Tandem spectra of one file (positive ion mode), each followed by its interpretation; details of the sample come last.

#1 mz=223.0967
[177.091, 999] "C11H13O2+ loss of CH2O2"
[149.096, 393] "C10H13O+ loss of C2H2O3"
[121.101, 230] "C9H13+ loss of C3H2O4"
[223.097, 214] "C12H15O4+ (precursor)"
[205.086, 162] "C12H13O3+ loss of H2O"
[131.086, 159] "C10H11+ loss of C2H4O4"
[195.102, 148] "C11H15O3+ loss of CO"
[159.081, 135] "C11H11O+ loss of CH2O2 + H2O"
[133.101, 102] "C10H13+ loss of C2H2O4"
[93.070, 81] "C7H9+ loss of C5H6O4"
[107.086, 66] "C8H11+ loss of C4H4O4"
[105.070, 64] "C8H9+ loss of C4H6O4"
[135.080, 58] "C9H11O+ loss of C3H4O3"
[139.112, 54]
[81.070, 49] "C6H9+ loss of C6H6O4"
[167.107, 44] "C10H15O2+ loss of C2O2"
[121.065, 42] "C8H9O+ loss of C4H6O3"
[123.117, 42] "C9H15+ loss of C3O4"
-> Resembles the [M+H]+ spectrum of Cantharidin (CC12C(=O)OC(=O)C1(C)C1CCC2O1, m/z 197.0808); the precursor differs by +C2H2. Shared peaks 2, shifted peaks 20. Likely C12H14O4, observed as [M+H]+. Suggests C2H2 more (two carbons and a double bond). The formula is firmer than the structure. Elutes at 27 s.

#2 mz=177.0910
[131.086, 999] "C10H11+ loss of CH2O2"
[177.091, 614] "C11H13O2+ (precursor)"
[149.096, 225] "C10H13O+ loss of CO"
[91.054, 108] "C7H7+ loss of C4H6O2"
[93.070, 103] "C7H9+ loss of C4H4O2"
[159.081, 90] "C11H11O+ loss of H2O"
[105.070, 85] "C8H9+ loss of C3H4O2"
[121.065, 85] "C8H9O+ loss of C3H4O"
[121.101, 76] "C9H13+ loss of C2O2"
[135.081, 64] "C9H11O+ loss of C2H2O"
[107.085, 55] "C8H11+ loss of C3H2O2"
[79.054, 40]
[129.070, 25]
[116.062, 25]
-> Composition C11H13O2+; not identified further. Estimated probability 1.00. Elutes at 24 s.

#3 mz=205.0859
[205.086, 999] "C12H13O3+ (precursor)"
[177.091, 689] "C11H13O2+ loss of CO"
[159.081, 661] "C11H11O+ loss of CH2O2"
[131.086, 446] "C10H11+ loss of C2H2O3"
[149.096, 297] "C10H13O+ loss of C2O2"
[187.075, 199] "C12H11O2+ loss of H2O"
[121.065, 177] "C8H9O+ loss of C4H4O2"
[105.070, 152] "C8H9+ loss of C4H4O3"
[135.044, 152] "C8H7O2+ loss of C4H6O"
[161.096, 145] "C11H13O+ loss of CO2"
[121.101, 142] "C9H13+ loss of C3O3"
[91.054, 132] "C7H7+ loss of C5H6O3"
[93.070, 124] "C7H9+ loss of C5H4O3"
[133.101, 77] "C10H13+ loss of C2O3"
[135.080, 75] "C9H11O+ loss of C3H2O2"
[79.054, 48] "C6H7+ loss of C6H6O3"
[145.064, 31] "C10H9O+ loss of C2H4O2"
[107.086, 27]
-> Composition C12H13O3+; not identified further. Estimated probability 1.00. Elutes at 26 s.

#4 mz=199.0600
[153.055, 999] "C8H9O3+ loss of CH2O2"
[181.049, 311] "C9H9O4+ loss of H2O"
[125.060, 310] "C7H9O2+ loss of C2H2O3"
[199.060, 170] "C9H11O5+ (precursor)"
[107.049, 156]
[97.065, 122]
[81.070, 107] "C6H9+ loss of C3H2O5"
[79.054, 95] "C6H7+ loss of C3H4O5"
[135.044, 89] "C8H7O2+ loss of CH2O2 + H2O"
[109.065, 66] "C7H9O+ loss of C2H2O4"
[137.060, 61] "C8H9O2+ loss of CH2O3"
[91.054, 59] "C7H7+ loss of C2H4O5"
[145.029, 57]
[163.039, 47] "C9H7O3+ loss of 2 H2O"
[95.049, 43] "C6H7O+ loss of C3H4O4"
[99.044, 37]
[119.049, 25] "C8H7O+ loss of CH4O4"
-> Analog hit: Terrein | CC=CC1=CC(=O)C(O)C1O | [M+H]+ | delta +43.9898 | +CO2. 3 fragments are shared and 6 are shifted. Likely C9H10O5, observed as [M+H]+. Suggests a carboxyl group added. The scaffold is a hypothesis. Elutes at 24 s.

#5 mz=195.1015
[149.096, 999] "C10H13O+ loss of CH2O2"
[121.101, 887] "C9H13+ loss of C2H2O3"
[177.091, 661] "C11H13O2+ loss of H2O"
[195.102, 323] "C11H15O3+ (precursor)"
[138.066, 310]
[93.070, 278] "C7H9+ loss of C4H6O3"
[105.070, 237] "C8H9+ loss of C3H6O3"
[131.085, 217] "C10H11+ loss of CH2O2 + H2O"
[167.107, 206] "C10H15O2+ loss of CO"
[139.112, 201] "C9H15O+ loss of C2O2"
[107.086, 195] "C8H11+ loss of C3H4O3"
[81.070, 177] "C6H9+ loss of C5H6O3"
[123.117, 160] "C9H15+ loss of C2O3"
[79.054, 159] "C6H7+ loss of C5H8O3"
[159.081, 134] "C11H11O+ loss of 2 H2O"
[125.060, 112] "C7H9O2+ loss of C4H6O"
[109.065, 105] "C7H9O+ loss of C4H6O2"
[135.080, 97] "C9H11O+ loss of C2H4O2"
-> Composition C11H15O3+; not identified further. Estimated probability 1.00. Elutes at 25 s.

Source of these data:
Acquired on: Q Exactive
Study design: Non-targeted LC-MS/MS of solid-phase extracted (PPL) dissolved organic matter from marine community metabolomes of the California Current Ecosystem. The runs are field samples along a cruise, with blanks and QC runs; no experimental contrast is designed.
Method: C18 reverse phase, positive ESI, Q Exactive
Run type: blank
Study: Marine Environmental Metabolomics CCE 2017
